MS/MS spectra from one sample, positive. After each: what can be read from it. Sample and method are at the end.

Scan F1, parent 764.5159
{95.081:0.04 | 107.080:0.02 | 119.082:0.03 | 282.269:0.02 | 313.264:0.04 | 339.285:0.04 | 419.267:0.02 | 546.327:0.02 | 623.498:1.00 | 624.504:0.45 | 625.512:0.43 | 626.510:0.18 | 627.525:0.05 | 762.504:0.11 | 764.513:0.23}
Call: PE 38:6, C43H74NO8P, [M+H]+; phosphatidylethanolamine by its class-specific fragments. Only the total of carbons and double bonds is known. Observed at 651 s.
Fragment ions: 764.513 = C43H75NO8P+ precursor | 625.512 = C41H69O4+

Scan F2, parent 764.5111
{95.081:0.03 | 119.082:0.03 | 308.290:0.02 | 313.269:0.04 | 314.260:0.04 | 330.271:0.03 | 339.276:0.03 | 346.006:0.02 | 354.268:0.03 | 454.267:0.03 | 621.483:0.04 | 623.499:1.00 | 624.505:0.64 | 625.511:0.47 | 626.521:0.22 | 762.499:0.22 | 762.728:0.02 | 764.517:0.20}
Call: Ion formula C43H75NO8P+; adduct and structure open. Confidence 0.99. Observed at 622 s.
Fragment ions: 764.517 = C43H75NO8P+ precursor | 625.511 = C41H69O4+ | 623.499 = C41H67O4+

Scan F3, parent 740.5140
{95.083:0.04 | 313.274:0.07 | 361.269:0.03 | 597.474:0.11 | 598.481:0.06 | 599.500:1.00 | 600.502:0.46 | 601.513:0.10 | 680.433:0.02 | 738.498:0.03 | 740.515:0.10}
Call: [M+H]+ of PE 36:4, C41H74NO8P (rule-based lipid annotation). Sum composition; the individual chains are not resolved. Observed at 632 s.
Fragment ions: 740.515 = C41H75NO8P+ precursor | 601.513 = C39H69O4+ | 599.500 = C39H67O4+ | 313.274 = C19H37O3+

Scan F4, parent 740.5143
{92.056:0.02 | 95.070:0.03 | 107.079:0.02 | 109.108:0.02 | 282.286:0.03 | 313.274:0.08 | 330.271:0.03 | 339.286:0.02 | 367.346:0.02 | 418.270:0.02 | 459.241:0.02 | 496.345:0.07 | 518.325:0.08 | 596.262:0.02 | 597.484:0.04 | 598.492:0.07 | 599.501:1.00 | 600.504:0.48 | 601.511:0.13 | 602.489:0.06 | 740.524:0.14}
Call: Lipid: PE 36:4 (C41H74NO8P, [M+H]+). Observed at 600 s.
Fragment ions: 740.524 = C41H75NO8P+ precursor | 602.489 = C34H69NO5P+ | 599.501 = C39H67O4+ | 598.492 = C35H69NO4P+ | 313.274 = C19H37O3+

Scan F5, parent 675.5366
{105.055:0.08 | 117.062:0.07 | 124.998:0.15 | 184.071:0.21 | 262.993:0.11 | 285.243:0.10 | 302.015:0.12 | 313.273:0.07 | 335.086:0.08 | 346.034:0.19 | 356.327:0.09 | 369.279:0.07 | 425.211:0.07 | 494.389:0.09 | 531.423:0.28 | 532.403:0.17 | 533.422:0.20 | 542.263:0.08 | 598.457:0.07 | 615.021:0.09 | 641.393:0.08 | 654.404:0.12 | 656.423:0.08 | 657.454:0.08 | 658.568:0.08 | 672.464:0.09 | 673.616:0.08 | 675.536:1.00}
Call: SM 32:1;O2, C37H75N2O6P, [M+H]+; sphingomyelin by its class-specific fragments. Observed at 633 s.
Fragment ions: 675.536 = C37H76N2O6P+ precursor | 598.457 = C34H65NO5P+ (C3H11NO lost) | 531.423 = C29H60N2O4P+ | 369.279 = C25H37O2+ | 356.327 = C25H42N+ | 124.998 = C4HN2O3+ | 105.055 = C4H9O3+

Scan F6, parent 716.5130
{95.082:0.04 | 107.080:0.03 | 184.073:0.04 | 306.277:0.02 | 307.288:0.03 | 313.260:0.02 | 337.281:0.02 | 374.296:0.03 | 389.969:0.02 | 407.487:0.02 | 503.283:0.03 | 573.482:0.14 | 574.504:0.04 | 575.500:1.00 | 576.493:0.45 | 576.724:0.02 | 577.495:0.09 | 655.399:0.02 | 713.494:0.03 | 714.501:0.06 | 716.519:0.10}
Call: Lipid: PE 34:2 (C39H74NO8P, [M+H]+). Observed at 652 s.
Fragment ions: 716.519 = C39H75NO8P+ precursor | 576.493 = C36H66NO4+ | 575.500 = C37H67O4+ | 573.482 = C37H65O4+

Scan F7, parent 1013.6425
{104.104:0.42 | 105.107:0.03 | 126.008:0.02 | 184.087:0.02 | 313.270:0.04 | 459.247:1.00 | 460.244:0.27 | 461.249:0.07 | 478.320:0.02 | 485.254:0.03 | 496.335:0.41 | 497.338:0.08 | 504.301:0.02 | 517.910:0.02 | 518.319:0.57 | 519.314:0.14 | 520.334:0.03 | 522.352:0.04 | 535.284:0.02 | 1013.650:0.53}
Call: Ion formula C48H100N2NaO14P2+; adduct and structure open. Class: Glycerophospholipids. Confidence 0.99. Observed at 595 s.

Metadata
Source: Homo sapiens
MS platform: micrOTOF-Q II
Project: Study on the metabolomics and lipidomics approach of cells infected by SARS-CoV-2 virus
Tags: mass spectrometry, metabolomics, lipidomics, SARS-CoV-2
